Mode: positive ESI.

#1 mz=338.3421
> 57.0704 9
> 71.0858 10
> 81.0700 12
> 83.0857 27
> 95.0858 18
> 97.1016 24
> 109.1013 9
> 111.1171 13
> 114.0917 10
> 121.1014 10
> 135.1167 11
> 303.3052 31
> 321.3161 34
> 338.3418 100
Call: Losses: H3N (ammonia) to 321.3161. Lipid FA 22:1 amide (C22H43NO, [M+H]+), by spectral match. Class: fatty acid amide.

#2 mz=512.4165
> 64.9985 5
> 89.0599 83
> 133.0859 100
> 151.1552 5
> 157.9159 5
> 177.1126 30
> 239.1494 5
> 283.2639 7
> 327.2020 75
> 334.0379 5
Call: Fragment formulas: 327.2020 C14H31O8+, 239.1494 C10H23O6+, 177.1126 C8H17O4+, 133.0859 C6H13O3+, 89.0599 C4H9O2+. C26H58NO8+; most likely C26H54O8 as [M+NH4]+. No structure assigned. Class: Organooxygen compounds.
Possible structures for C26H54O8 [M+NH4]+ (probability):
Dodecylheptaglycol, CCCCCCCCCCCCOCCOCCOCCOCCOCCOCCOCCO (30%)
CCCCCCCCCCC(C)OCCOCCOCCOCCOCCOCCOCCO (in silico) (5%)
none of these (65%)

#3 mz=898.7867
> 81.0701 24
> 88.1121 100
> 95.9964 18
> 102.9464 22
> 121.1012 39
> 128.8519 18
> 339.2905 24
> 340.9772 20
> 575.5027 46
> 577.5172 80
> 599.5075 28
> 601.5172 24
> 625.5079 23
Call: Main product ions: 601.5172 C39H69O4+, 577.5172 C37H69O4+, 575.5027 C37H67O4+, 121.1012 C9H13+. Composition C57H104NO6+; not identified further. Class: Glycerolipids.

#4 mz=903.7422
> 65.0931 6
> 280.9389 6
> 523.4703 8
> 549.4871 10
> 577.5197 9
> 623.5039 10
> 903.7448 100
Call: Tentative composition C57H100NaO6+.

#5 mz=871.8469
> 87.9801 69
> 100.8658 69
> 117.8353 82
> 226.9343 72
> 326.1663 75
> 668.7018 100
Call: Not annotated.

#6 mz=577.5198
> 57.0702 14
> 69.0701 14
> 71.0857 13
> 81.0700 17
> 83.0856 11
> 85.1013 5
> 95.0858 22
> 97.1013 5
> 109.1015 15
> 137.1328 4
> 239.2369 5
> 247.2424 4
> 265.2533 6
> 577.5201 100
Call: Composition C37H69O4+; not identified further. Class: Glycerolipids.

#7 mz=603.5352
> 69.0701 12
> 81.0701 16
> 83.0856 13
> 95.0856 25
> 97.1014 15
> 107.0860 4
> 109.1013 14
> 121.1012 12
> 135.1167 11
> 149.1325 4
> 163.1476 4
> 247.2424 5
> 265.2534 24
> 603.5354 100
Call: Composition C39H71O4+; not identified further. Class: Glycerolipids.

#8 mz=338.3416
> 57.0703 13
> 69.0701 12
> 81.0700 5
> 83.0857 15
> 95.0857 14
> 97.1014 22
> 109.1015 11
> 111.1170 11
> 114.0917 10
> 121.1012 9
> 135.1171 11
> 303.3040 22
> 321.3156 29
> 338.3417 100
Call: C22H44NO+; most likely C22H43NO as [M+H]+. No structure assigned.

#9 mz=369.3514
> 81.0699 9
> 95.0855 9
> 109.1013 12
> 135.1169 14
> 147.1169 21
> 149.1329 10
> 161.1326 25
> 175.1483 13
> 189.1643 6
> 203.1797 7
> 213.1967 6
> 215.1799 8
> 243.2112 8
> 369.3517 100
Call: Fragment formulas: 161.1326 C12H17+, 147.1169 C11H15+, 135.1169 C10H15+. Composition C27H45+; not identified further. Class: Steroids and steroid derivatives.

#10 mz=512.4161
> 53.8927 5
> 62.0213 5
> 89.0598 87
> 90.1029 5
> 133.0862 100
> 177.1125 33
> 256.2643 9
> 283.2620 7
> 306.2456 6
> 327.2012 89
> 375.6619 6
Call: C26H58NO8+; most likely C26H54O8 as [M+NH4]+. No structure assigned. Class: Organooxygen compounds.
Possible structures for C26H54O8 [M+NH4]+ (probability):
Dodecylheptaglycol, CCCCCCCCCCCCOCCOCCOCCOCCOCCOCCOCCO (30%)
CCCCCCCCCCC(C)OCCOCCOCCOCCOCCOCCOCCO (in silico) (5%)
none of these (65%)

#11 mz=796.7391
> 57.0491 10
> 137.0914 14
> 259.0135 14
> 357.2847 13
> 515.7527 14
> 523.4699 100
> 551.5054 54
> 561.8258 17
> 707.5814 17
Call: Lipid: TG 46:0 (C49H94O6, [M+NH4]+).

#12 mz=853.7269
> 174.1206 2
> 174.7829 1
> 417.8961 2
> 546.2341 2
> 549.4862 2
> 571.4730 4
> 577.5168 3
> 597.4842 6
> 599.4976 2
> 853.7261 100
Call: Tentative composition C53H98NaO6+.

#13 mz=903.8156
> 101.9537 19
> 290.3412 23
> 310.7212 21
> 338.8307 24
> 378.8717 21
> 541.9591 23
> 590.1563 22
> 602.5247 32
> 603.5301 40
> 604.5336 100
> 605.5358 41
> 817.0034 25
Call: Composition C56H107N2O6+; not identified further. Another ion of the same compound would help confirm this.

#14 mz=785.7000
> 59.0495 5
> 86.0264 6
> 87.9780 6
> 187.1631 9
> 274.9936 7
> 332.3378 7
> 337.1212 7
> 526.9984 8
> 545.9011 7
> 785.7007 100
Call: No confident match or formula.

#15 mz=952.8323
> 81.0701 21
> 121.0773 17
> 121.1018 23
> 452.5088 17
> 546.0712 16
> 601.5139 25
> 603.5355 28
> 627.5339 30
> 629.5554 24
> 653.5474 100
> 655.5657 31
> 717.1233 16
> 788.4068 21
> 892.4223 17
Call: Fragment formulas: 655.5657 C43H75O4+, 627.5339 C41H71O4+, 603.5355 C39H71O4+, 121.1018 C9H13+, 81.0701 C6H9+. [M+NH4]+ of TG 58:6, C61H106O6 (rule-based lipid annotation).

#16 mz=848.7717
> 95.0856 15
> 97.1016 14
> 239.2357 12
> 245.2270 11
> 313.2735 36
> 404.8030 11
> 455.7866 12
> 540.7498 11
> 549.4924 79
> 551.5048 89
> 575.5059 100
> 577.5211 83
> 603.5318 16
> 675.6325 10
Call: [M+NH4]+ of TG 50:2, C53H98O6 (rule-based lipid annotation).

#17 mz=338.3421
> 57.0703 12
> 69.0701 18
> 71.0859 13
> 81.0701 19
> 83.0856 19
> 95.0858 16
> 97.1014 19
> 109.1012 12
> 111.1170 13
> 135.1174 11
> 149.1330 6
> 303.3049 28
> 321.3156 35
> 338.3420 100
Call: C22H44NO+; most likely C22H43NO as [M+H]+. No structure assigned. Class: Fatty Acyls.

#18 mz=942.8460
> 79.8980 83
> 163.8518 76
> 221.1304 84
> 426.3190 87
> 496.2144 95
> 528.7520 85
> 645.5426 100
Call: No confident match or formula.

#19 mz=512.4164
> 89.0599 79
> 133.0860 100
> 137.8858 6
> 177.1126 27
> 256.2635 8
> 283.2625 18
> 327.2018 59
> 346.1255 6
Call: C26H58NO8+; most likely C26H54O8 as [M+NH4]+. No structure assigned.
Possible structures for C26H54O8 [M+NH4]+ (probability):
Dodecylheptaglycol, CCCCCCCCCCCCOCCOCCOCCOCCOCCOCCOCCO (30%)
CCCCCCCCCCC(C)OCCOCCOCCOCCOCCOCCOCCO (in silico) (5%)
none of these (65%)

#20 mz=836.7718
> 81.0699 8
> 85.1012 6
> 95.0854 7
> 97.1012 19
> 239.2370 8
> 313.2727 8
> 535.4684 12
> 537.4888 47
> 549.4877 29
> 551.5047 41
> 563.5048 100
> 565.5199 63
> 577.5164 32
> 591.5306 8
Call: Lipid: TG 49:1 (C52H98O6, [M+NH4]+).

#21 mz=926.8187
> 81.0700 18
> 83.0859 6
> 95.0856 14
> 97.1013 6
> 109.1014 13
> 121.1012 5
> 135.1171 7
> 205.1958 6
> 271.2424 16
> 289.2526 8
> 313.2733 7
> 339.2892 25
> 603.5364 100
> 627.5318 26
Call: Lipid: TG 56:5 (C59H104O6, [M+NH4]+).

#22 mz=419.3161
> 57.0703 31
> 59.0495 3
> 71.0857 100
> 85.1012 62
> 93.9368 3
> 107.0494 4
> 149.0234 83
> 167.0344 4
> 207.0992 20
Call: Precursor ion composition C26H43O4+; no structure assigned.

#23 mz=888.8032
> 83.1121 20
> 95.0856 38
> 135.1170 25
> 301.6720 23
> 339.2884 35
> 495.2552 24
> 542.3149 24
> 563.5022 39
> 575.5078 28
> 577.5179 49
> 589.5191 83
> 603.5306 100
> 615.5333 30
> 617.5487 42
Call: [M+NH4]+ of TG 53:3, C56H102O6 (rule-based lipid annotation).

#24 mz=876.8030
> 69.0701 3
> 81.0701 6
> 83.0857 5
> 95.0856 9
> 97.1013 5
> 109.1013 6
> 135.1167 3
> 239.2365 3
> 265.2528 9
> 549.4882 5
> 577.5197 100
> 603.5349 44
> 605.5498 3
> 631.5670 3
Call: Lipid: TG 52:2 (C55H102O6, [M+NH4]+).

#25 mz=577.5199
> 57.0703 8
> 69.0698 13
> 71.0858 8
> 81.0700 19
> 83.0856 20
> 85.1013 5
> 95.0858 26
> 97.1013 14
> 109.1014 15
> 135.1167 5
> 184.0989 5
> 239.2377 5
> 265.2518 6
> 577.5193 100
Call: Composition C37H69O4+; not identified further.

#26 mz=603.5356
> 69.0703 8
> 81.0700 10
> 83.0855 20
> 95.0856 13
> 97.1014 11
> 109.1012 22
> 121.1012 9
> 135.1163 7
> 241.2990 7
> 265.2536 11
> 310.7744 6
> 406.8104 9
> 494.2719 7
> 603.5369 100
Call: C39H71O4+; most likely C39H72O5 as [M+H-H2O]+. No structure assigned.

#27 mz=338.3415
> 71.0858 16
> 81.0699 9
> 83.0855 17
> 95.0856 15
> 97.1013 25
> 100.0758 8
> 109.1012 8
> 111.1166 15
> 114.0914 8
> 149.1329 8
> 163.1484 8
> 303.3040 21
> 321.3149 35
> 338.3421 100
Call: Fragments: 321.3149 C22H41O+, 97.1013 C7H13+. C22H44NO+; most likely C22H43NO as [M+H]+. No structure assigned. Class: Fatty Acyls.

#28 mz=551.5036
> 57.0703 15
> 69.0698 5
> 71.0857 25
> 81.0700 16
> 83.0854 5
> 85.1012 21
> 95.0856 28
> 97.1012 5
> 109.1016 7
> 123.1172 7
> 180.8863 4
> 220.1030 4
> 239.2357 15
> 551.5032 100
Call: Fragments: 95.0856 C7H11+, 85.1012 C6H13+, 71.0857 C5H11+. Composition C35H67O4+; not identified further. Class: Glycerolipids.

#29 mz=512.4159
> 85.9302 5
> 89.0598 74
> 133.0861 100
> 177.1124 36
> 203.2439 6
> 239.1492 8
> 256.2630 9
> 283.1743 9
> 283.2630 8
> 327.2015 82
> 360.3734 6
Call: C26H58NO8+; most likely C26H54O8 as [M+NH4]+. No structure assigned. Class: Organooxygen compounds.
Possible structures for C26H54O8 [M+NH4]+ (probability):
Dodecylheptaglycol, CCCCCCCCCCCCOCCOCCOCCOCCOCCOCCOCCO (30%)
CCCCCCCCCCC(C)OCCOCCOCCOCCOCCOCCOCCO (in silico) (5%)
none of these (65%)

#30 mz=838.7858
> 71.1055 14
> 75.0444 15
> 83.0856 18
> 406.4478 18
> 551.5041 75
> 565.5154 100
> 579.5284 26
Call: Lipid: TG 49:0 (C52H100O6, [M+NH4]+).

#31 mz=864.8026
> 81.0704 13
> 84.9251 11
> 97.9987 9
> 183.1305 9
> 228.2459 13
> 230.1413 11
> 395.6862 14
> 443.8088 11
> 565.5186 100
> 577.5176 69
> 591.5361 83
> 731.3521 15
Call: [M+NH4]+ of TG 51:1, C54H102O6 (rule-based lipid annotation).

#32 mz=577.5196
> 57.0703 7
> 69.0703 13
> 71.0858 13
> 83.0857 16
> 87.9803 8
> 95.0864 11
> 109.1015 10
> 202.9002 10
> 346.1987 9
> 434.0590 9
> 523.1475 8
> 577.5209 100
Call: Composition C37H69O4+; not identified further.

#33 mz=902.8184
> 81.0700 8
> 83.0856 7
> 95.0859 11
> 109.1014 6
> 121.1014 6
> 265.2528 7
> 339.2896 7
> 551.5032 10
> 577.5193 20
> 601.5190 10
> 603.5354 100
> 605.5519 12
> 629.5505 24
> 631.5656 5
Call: triacylglycerol; TG 54:3; C57H104O6; [M+NH4]+.

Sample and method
Sample origin: Homo sapiens
Acquired on: Thermo Q Exactive Orbitrap
Run details: material: LNCaP AI cells; method: positive polarity, reversed-phase C18; strain: LNCaP AI; extract: butanol-methanol (1:1); chromatography: Reversed phase; Acquity CSH C18 (100 x 2.1mm, 1.7um)
Project: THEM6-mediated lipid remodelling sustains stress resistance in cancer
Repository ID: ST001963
